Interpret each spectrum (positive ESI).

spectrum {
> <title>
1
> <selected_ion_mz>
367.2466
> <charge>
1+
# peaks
275.2002;100 C18H27O2+ loss of C3H8O3
367.2465;59 C21H35O5+ (precursor)
109.1012;35 C8H13+
137.0962;34 C9H13O+
107.0854;29 C8H11+
177.1271;28 C12H17O+
81.0699;27 C6H9+
149.0970;24 C10H13O+
151.1116;24 C10H15O+
67.0544;23 C5H7+
95.0854;22 C7H11+
163.1117;18 C11H15O+
119.0854;17 C9H11+
133.1009;17
}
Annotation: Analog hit: MG 18:3 | [M+H]+ | delta +13.9793 | +O -H2. (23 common, 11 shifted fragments) Formula C21H34O5, [M+H]+. Reads as CH2 oxidized to a carbonyl. The formula is firmer than the structure. RT 293 s.

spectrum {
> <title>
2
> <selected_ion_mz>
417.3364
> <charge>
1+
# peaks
399.3262;100 C27H43O2+ loss of H2O
417.3376;82 C27H45O3+ (precursor)
191.1066;38 C12H15O2+
95.0856;27 C7H11+
81.0700;26 C6H9+
381.3152;22 C27H41O+ loss of 2 H2O
109.1014;22 C8H13+
287.2012;19
175.1120;17 C12H15O+
107.0857;16 C8H11+
69.0702;16 C5H9+
173.0965;15 C12H13O+
145.1013;12 C11H13+
93.0701;11 C7H9+
}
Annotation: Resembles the [M+H-H2O]+ spectrum of cholestan-6-oxo-3,5-diol (LMST01010126) (CC(C)CCCC(C)C1CCC2C3CC(=O)C4(O)CC(O)CCC4(C)C3CCC12C, m/z 401.3414); the precursor differs by +O. (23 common, 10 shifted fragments) That gives C27H45O3+. Likely change: an extra oxygen (hydroxylated or oxidized form). The formula is firmer than the structure. RT 381 s.

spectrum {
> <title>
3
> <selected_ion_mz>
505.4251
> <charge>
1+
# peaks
505.4242;100 C32H57O4+ (precursor)
81.0700;42 C6H9+
95.0855;38 C7H11+
67.0546;28 C5H7+
109.1011;21 C8H13+
69.0702;14 C5H9+
121.1010;13
93.0697;13 C7H9+
123.1170;13 C9H15+
83.0855;13 C6H11+
97.1013;12 C7H13+
363.3249;12 C24H43O2+
133.1009;11
107.0858;11 C8H11+
}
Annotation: Formula only (level 4): C32H56O4, [M+H]+. RT 359 s.

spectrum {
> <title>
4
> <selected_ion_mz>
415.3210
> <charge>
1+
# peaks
415.3220;100 C27H43O3+ (precursor)
119.0856;75 C9H11+
81.0701;42 C6H9+
285.1854;41 C19H25O2+
397.3110;40 C27H41O2+ loss of H2O
95.0856;36 C7H11+
109.1012;30 C8H13+
107.0856;30 C8H11+
133.1013;25
69.0703;24 C5H9+
135.1170;22
93.0700;22 C7H9+
379.2983;19 C27H39O+ loss of 2 H2O
145.1011;18 C11H13+
}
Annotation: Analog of 7-Oxocholesterol (CC(C)CCCC(C)C1CCC2C3C(=O)C=C4CC(O)CCC4(C)C3CCC12C); mass difference +13.9793, +O -H2. 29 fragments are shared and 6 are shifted. That gives C27H42O3 ([M+H]+). The link is tentative. RT 402 s.

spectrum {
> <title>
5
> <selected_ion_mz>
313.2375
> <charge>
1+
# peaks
95.0855;100 C7H11+
57.0704;85 C4H9+
81.0701;85 C6H9+
277.2167;81 C18H29O2+ loss of 2 H2O
93.0699;71 C7H9+
121.1012;59
69.0702;57 C5H9+
67.0546;53 C5H7+
109.1013;52 C8H13+
295.2274;45 C18H31O3+ loss of H2O
141.1274;44 C9H17O+
83.0857;41 C6H11+
71.0859;40 C5H11+
231.2107;38
}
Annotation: Level 3: related to the [M+H-H2O]+ ion of 8-hydroxy-8-(3-octyloxiran-2-yl)octanoic acid, CCCCCCCCC1OC1C(O)CCCCCCC(=O)O, with +O (+15.9949 Da). 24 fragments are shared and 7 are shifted. Ion formula C18H33O4+. Probably an extra oxygen (hydroxylated or oxidized form); the site is not known. Treat the relationship as a lead only. RT 312 s.

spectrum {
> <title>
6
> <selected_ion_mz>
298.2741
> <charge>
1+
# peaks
62.0605;100 C2H8NO+
95.0856;49 C7H11+
81.0701;48 C6H9+
69.0703;40 C5H9+
83.0857;37 C6H11+
97.1013;34 C7H13+
57.0704;31 C4H9+
109.1012;27 C8H13+
298.2747;24 C18H36NO2+ (precursor)
71.0859;24 C5H11+
67.0546;24 C5H7+
245.2264;22 C18H29+ loss of 2 H2O + NH3
263.2371;19 C18H31O+ loss of H2O + NH3
281.2473;15 C18H33O2+ loss of NH3
}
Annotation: Fragments are those of a N-acylethanolamine. Mass fits NAE 16:1, C18H35NO2, as [M+H]+. RT 402 s.

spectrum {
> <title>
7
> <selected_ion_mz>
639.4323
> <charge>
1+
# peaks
100.1121;100 C6H14N+
299.2324;20 C16H31N2O3+
86.0965;18 C5H12N+
327.2267;16 C17H31N2O4+
228.1595;11 C12H22NO3+
72.0810;10 C4H10N+
285.2173;8 C15H29N2O3+
611.4347;6
172.1339;5 C9H18NO2+
154.1225;4 C9H16NO+
}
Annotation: Ion C33H59N4O8+, likely [M+H]+ of C33H58N4O8; structure open. Class: Peptidomimetics. (p = 0.98). RT 452 s.
Chance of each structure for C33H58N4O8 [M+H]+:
- Sporidesmolide-I, CC(C)CC1N=C(O)C(C(C)C)N=C(O)C(C(C)C)OC(=O)C(CC(C)C)N(C)C(=O)C(C(C)C)N=C(O)C(C(C)C)OC1=O 30%
- CC(C)CC1NC(=O)C(C(C)C)NC(=O)CC(C)COC(=O)C(CC(C)C)N(C)C(=O)C(C(C)C)NC(=O)C(C(C)C)OC1=O 15%
- not listed 55%

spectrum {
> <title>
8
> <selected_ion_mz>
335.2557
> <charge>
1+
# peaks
335.2556;100 C19H36NaO3+ (precursor)
81.0701;12 C6H9+
95.0855;12 C7H11+
109.1011;7 C8H13+
67.0546;6 C5H7+
123.1166;3 C9H15+
69.0699;3 C5H9+
121.1010;3
93.0698;2 C7H9+
83.0856;2 C6H11+
135.1169;2
179.1429;2 C12H19O+
57.0703;2 C4H9+
131.0856;2 C10H11+
}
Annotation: Composition C19H36NaO3+; not identified further. This ion alone may not settle the call. (p = 0.90). RT 455 s.

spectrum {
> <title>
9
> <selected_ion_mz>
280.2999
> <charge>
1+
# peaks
280.3000;100 C19H38N+ (precursor)
95.0856;14 C7H11+
81.0701;13 C6H9+
67.0546;9 C5H7+
109.1012;7 C8H13+
69.0703;4 C5H9+
96.0889;4
82.0734;4
83.0857;4 C6H11+
57.0704;3 C4H9+
123.1169;3 C9H15+
55.0547;3 C4H7+
97.1013;2 C7H13+
68.0579;2
}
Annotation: Composition C19H38N+; not identified further. (p = 1.00). RT 374 s.

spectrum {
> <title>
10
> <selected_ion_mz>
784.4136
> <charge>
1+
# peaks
110.0713;100 C5H8N3+
274.1184;21 C14H16N3O3+
225.0984;20 C9H13N4O3+
246.0983;16 C11H12N5O2+
120.0808;15 C8H10N+
246.1238;12 C13H16N3O2+
86.0965;11 C5H12N+
207.0878;9 C9H11N4O2+
179.0928;8 C8H11N4O+
251.1510;7 C12H19N4O2+
178.1336;7 C10H16N3+
130.0652;7 C9H8N+
233.1646;7 C14H21N2O+
421.1877;6
}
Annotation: Ion C41H54N9O7+, likely [M+H]+ of C41H53N9O7; structure open. Class: Carboxylic acids and derivatives. (p = 0.96). RT 272 s.

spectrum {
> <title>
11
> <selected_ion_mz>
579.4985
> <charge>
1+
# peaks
83.0857;100 C6H11+
69.0702;96 C5H9+
97.1013;83 C7H13+
95.0856;83 C7H11+
81.0701;76 C6H9+
109.1011;51 C8H13+
55.0547;44 C4H7+
57.0704;38 C4H9+
245.2265;37 C18H29+
133.1015;35
263.2362;34 C18H31O+
71.0859;34 C5H11+
67.0546;34 C5H7+
111.1170;34 C8H15+
}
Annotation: The ion is best explained as C36H67O5+. RT 439 s.

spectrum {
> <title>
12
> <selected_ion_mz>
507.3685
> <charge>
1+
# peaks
125.0961;100 C8H13O+
97.1013;93 C7H13+
95.0856;70 C7H11+
81.0701;66 C6H9+
189.1122;60 C9H17O4+
67.0546;59 C5H7+
83.0857;41 C6H11+
55.0548;32 C4H7+
109.1012;32 C8H13+
107.0855;31 C8H11+
507.3731;28 C30H51O6+ (precursor)
227.1276;22 C12H19O4+
319.2252;22
69.0703;20 C5H9+
}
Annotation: Composition C30H51O6+; not identified further. (p = 0.98). RT 421 s.

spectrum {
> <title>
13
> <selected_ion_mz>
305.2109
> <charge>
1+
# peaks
305.2103;100 C19H29O3+ (precursor)
93.0699;44 C7H9+
81.0700;33 C6H9+
121.1013;31
79.0544;29 C6H7+
287.2005;28 C19H27O2+ loss of H2O
95.0854;28 C7H11+
67.0546;26 C5H7+
135.1167;26
107.0853;20 C8H11+
109.1011;17 C8H13+
149.1325;16 C11H17+
69.0701;13 C5H9+
149.0962;12 C10H13O+
}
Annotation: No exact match. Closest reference: FA 18:3;O ([M+H-H2O]+ 277.2162), shifted by +27.9949 (+CO). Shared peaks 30, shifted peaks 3. That gives C19H29O3+. The formula is firmer than the structure. RT 327 s.

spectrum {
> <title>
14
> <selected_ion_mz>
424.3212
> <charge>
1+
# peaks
406.3106;100 C28H40NO+ loss of H2O
424.3211;68 C28H42NO2+ (precursor)
69.0702;26 C5H9+
108.0809;17 C7H10N+
380.2946;13 C26H38NO+ loss of C2H4O
281.1773;10 C19H23NO+•
120.0808;9 C8H10N+
226.1231;8 C15H16NO+
83.0856;7 C6H11+
282.1851;7 C19H24NO+
266.1539;6 C18H20NO+
172.1335;5 C9H18NO2+
109.1012;4 C8H13+
57.0703;4 C4H9+
}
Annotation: Composition C28H42NO2+; not identified further. (p = 1.00). RT 400 s.

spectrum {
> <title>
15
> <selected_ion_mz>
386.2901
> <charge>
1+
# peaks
130.0499;100 C5H8NO3+
148.0605;96 C5H10NO4+
84.0445;47 C4H6NO+
102.0550;36 C4H8NO2+
57.0704;8
71.0858;7
95.0857;7 C7H11+
85.1013;5 C6H13+
81.0701;4 C6H9+
}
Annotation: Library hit: CCCCCCCCCCCCCCCC(=O)NC(CCC(=O)O)C(=O)O; C21H39NO5; [M+H]+. Chain, branch and double-bond positions are not determined. RT 420 s.

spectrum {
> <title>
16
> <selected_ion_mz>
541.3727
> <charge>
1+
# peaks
227.1279;100 C12H19O4+
125.0960;50 C8H13O+
189.1115;42 C9H17O4+
245.1381;36 C12H21O5+
95.0854;36 C7H11+
183.1381;33 C11H19O2+
97.1012;32 C7H13+
81.0702;31 C6H9+
279.2325;30 C18H31O2+
67.0546;30 C5H7+
109.1013;27 C8H13+
169.1225;24 C10H17O2+
69.0703;23 C5H9+
523.3625;22 C30H51O7+ loss of H2O
}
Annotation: Ion formula probably C30H53O8+. (p = 0.56). RT 437 s.

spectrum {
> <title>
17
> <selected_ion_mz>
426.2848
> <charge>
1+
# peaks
148.0603;100 C5H10NO4+
102.0549;77 C4H8NO2+
84.0444;62 C4H6NO+
279.2316;60 C18H31O2+
130.0497;56 C5H8NO3+
69.0702;24 C5H9+
95.0854;21 C7H11+
109.1010;17 C8H13+
153.1272;17 C10H17O+
135.1166;16
67.0545;16 C5H7+
71.0858;16 C5H11+
57.0703;16 C4H9+
141.1272;14
}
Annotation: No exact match. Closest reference: FA 19:2 amide of glutamic acid ([M+H]+ 424.3057), shifted by +1.9793 (+O -CH2). 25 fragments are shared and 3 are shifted. So [M+H]+ of C23H39NO6. Treat the relationship as a lead only. RT 359 s.

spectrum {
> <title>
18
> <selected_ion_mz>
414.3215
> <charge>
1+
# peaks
148.0604;100 C5H10NO4+
130.0499;95 C5H8NO3+
84.0445;44 C4H6NO+
102.0550;32 C4H8NO2+
57.0704;7
71.0859;6
95.0856;6 C7H11+
85.1013;4 C6H13+
81.0701;4 C6H9+
}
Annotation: [M+H]+, C23H43NO5, C(CCCCCCCCCCCC)CCCCC(=O)NC(CCC(=O)O)C(=O)O, Glu-C18:0 [level 2] Chain isomers are possible. RT 461 s.

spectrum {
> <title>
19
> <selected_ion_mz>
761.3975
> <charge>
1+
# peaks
159.0916;100 C10H11N2+
86.0965;79 C5H12N+
120.0807;54 C8H10N+
233.1646;29 C14H21N2O+
130.0651;23 C9H8N+
274.1189;20 C14H16N3O3+
388.1611;16 C18H22N5O5+
370.1510;15 C18H20N5O4+
371.1350;12 C18H19N4O5+
306.1602;11 C19H20N3O+
227.1542;11 C15H19N2+
202.0830;11
334.1555;10 C20H20N3O2+
261.1619;10
}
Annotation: Ion C39H53N8O8+, likely [M+H]+ of C39H52N8O8; structure open. Class: Carboxylic acids and derivatives. (p = 0.99). RT 297 s.

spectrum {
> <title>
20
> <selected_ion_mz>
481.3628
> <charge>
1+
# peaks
481.3633;100 C27H49N2O5+ (precursor)
463.3530;41 C27H47N2O4+ loss of H2O
69.0338;15 C4H5O+
445.3423;9 C27H45N2O3+ loss of 2 H2O
321.2569;3 C24H33+
155.0706;3 C8H11O3+
237.1581;3
296.8366;2
70.0371;2
217.8059;2
65.0628;2
102.8862;2
}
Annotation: Ion formula probably C27H49N2O5+. (p = 0.59). RT 292 s.

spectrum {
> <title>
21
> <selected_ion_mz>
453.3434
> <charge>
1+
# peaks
86.0965;100 C5H12N+
227.1754;65 C12H23N2O2+
199.1803;55 C11H23N2O+
340.2594;13 C18H34N3O3+
295.2381;6 C17H31N2O2+
}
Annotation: Composition C24H45N4O4+; not identified further. Class: Carboxylic acids and derivatives. (p = 1.00). RT 358 s.

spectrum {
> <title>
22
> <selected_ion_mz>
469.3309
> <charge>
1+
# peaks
187.1479;100 C14H19+
201.1636;93 C15H21+
119.0855;87 C9H11+
107.0855;71 C8H11+
405.3148;67 C29H41O+ loss of CH2O2 + H2O
121.1012;64
199.1480;63 C15H19+
159.1167;59 C12H15+
145.1009;58 C11H13+
133.1012;57
95.0855;56 C7H11+
213.1641;54 C16H21+
173.1323;50 C13H17+
147.1170;42 C11H15+
}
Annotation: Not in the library, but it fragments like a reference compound (C=C(C)C1CCC2(C(=O)O)CCC3(C)C(CCC4C5(C)CCC(=O)C(C)(C)C5C(O)CC43C)C12) offset by -2.0157 = -H2. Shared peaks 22, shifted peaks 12. That gives C30H44O4 ([M+H]+). Likely change: two fewer hydrogens (one more ring or double bond). Treat the relationship as a lead only. RT 276 s.

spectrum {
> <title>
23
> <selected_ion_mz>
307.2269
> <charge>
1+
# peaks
81.0701;100 C6H9+
95.0856;72 C7H11+
67.0546;61 C5H7+
307.2265;59 C19H31O3+ (precursor)
179.1431;54 C12H19O+
109.1012;44 C8H13+
57.0704;44 C4H9+
95.0492;37
275.2004;30
149.0961;28 C10H13O+
127.1115;17
123.1167;17 C9H15+
163.1118;15 C11H15O+
69.0703;15 C5H9+
}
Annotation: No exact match. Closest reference: FA 17:2;O ([M+H-H2O]+ 265.2162), shifted by +42.0106 (+C2H2O). (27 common, 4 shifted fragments) That gives C19H31O3+. Probably an acetyl group added; the site is not known. The formula is firmer than the structure. RT 418 s.

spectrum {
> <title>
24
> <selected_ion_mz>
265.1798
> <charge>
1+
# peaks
265.1797;100 C16H25O3+ (precursor)
151.1117;76 C10H15O+
219.1743;65 C15H23O+ loss of CH2O2
149.0961;35 C10H13O+
71.0858;35 C5H11+
99.0804;32 C6H11O+
81.0700;30 C6H9+
205.1586;29
95.0491;25 C6H7O+
247.1692;22 C16H23O2+ loss of H2O
93.0699;16 C7H9+
67.0546;15 C5H7+
95.0856;13 C7H11+
121.0648;13 C8H9O+
}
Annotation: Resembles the [M+H]+ spectrum of FA 18:3;O (m/z 295.2268); the precursor differs by -C2H6. 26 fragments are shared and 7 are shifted. Likely C16H24O3, observed as [M+H]+. The formula is firmer than the structure. RT 332 s.

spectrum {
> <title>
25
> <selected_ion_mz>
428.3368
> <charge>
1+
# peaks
242.2113;100 C14H28NO2+
196.2057;29 C13H26N+
286.2010;23 C15H28NO4+
240.1960;12 C14H26NO2+
86.0965;10 C5H12N+
}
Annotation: Level 4: C24H46NO5+. RT 302 s.

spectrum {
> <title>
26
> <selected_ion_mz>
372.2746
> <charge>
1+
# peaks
216.1231;100 C10H18NO4+
244.1908;32 C13H26NO3+
198.1125;30 C10H16NO3+
170.1177;18 C9H16NO2+
95.0856;18 C7H11+
152.1070;12 C9H14NO+
202.1075;7 C9H16NO4+
230.1750;6 C12H24NO3+
76.0395;6 C2H6NO2+
213.2042;6
212.2005;6 C13H26NO+
123.0805;5 C8H11O+
228.2327;5 C14H30NO+
}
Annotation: Ion formula probably C20H38NO5+. (p = 0.59). RT 285 s.

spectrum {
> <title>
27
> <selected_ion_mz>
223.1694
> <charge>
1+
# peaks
81.0701;100 C6H9+
95.0856;87 C7H11+
67.0546;46 C5H7+
109.1012;34 C8H13+
141.1274;34
79.0545;32 C6H7+
121.1012;29
93.0699;25 C7H9+
107.0855;23 C8H11+
57.0704;16 C4H9+
71.0859;15 C5H11+
223.1726;15
123.1169;15 C9H15+
127.1117;14
}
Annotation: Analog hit: FA 20:2;O | [M+H-H2O]+ | delta -84.0939 | -C6H12. (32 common, 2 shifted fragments) Ion formula C14H23O2+. The formula is firmer than the structure. RT 383 s.

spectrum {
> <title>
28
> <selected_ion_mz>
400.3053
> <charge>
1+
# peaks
200.1644;100 C11H22NO2+
286.2014;90 C15H28NO4+
186.1488;61 C10H20NO2+
98.0601;38 C5H8NO+
400.3035;31 C22H42NO5+ (precursor)
86.0602;24 C4H8NO+
242.2121;16 C14H28NO2+
250.1800;13
242.1749;13 C13H24NO3+
87.0442;12 C4H7O2+
196.1691;11 C12H22NO+
86.0964;8 C5H12N+
172.1331;8 C9H18NO2+
114.1275;8 C7H16N+
}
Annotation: Composition C22H42NO5+; not identified further. (p = 0.99). RT 277 s.

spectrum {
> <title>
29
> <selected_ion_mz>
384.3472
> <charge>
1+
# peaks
384.3471;100 C23H46NO3+ (precursor)
198.2214;34 C13H28N+
366.3365;27 C23H44NO2+ loss of H2O
132.1017;9 C6H14NO2+
142.1589;4 C9H20N+
212.2363;4 C14H30N+
95.0856;4 C7H11+
81.0700;4 C6H9+
109.1011;3 C8H13+
88.1119;3 C5H14N+
256.2270;3 C15H30NO2+
71.0858;3 C5H11+
69.0704;2 C5H9+
140.1439;2 C9H18N+
}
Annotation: Composition C23H46NO3+; not identified further. (p = 0.98). RT 329 s.

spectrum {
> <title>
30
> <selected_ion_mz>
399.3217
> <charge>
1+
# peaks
243.1703;100 C12H23N2O3+
86.0601;58 C4H8NO+
208.1335;35 C12H18NO2+
399.3239;18 C22H43N2O4+ (precursor)
123.0806;15 C8H11O+
81.0701;4 C6H9+
}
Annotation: Ion formula probably C22H43N2O4+. (p = 0.87). RT 283 s.

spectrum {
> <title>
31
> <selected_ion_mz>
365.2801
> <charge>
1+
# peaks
365.2798;100 C21H37N2O3+ (precursor)
69.0451;86 C3H5N2+
125.0958;9 C8H13O+
95.0854;8 C7H11+
97.1011;7 C7H13+
67.0545;6 C5H7+
71.0859;6 C5H11+
107.0856;6 C8H11+
135.1168;6
81.0698;5 C6H9+
135.0795;5
347.2694;5 C21H35N2O2+ loss of H2O
91.0545;4 C7H7+
93.0699;4 C7H9+
}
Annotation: Ion C21H37N2O3+, likely [M+H]+ of C21H36N2O3; structure open. (p = 0.79). RT 293 s.

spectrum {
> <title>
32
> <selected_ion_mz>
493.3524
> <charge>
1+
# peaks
83.0857;100 C6H11+
175.0966;57 C8H15O4+
81.0701;52 C6H9+
111.0806;51 C7H11O+
95.0855;50 C7H11+
493.3509;43 C29H49O6+ (precursor)
67.0546;42 C5H7+
109.1011;27 C8H13+
69.0703;25 C5H9+
55.0548;22 C4H7+
157.0861;20 C8H13O3+
213.1121;15 C11H17O4+
93.0698;13 C7H9+
79.0545;11 C6H7+
}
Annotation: Composition C29H49O6+; not identified further. Class: Glycerolipids. (p = 0.95). RT 410 s.

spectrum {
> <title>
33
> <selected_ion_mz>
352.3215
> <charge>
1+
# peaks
74.0967;100
116.0707;71
352.3209;47 C22H42NO2+ (precursor)
70.0656;47
57.0704;14 C4H9+
81.0700;14 C6H9+
109.1012;13 C8H13+
69.0703;12 C5H9+
95.0854;12 C7H11+
121.1011;9
67.0546;7 C5H7+
71.0859;6 C5H11+
83.0855;6 C6H11+
153.1280;6 C10H17O+
}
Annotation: Composition C22H42NO2+; not identified further. (p = 0.99). RT 445 s.

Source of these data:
Source given for the study: environmental samples
Acquired on: Q Exactive
Study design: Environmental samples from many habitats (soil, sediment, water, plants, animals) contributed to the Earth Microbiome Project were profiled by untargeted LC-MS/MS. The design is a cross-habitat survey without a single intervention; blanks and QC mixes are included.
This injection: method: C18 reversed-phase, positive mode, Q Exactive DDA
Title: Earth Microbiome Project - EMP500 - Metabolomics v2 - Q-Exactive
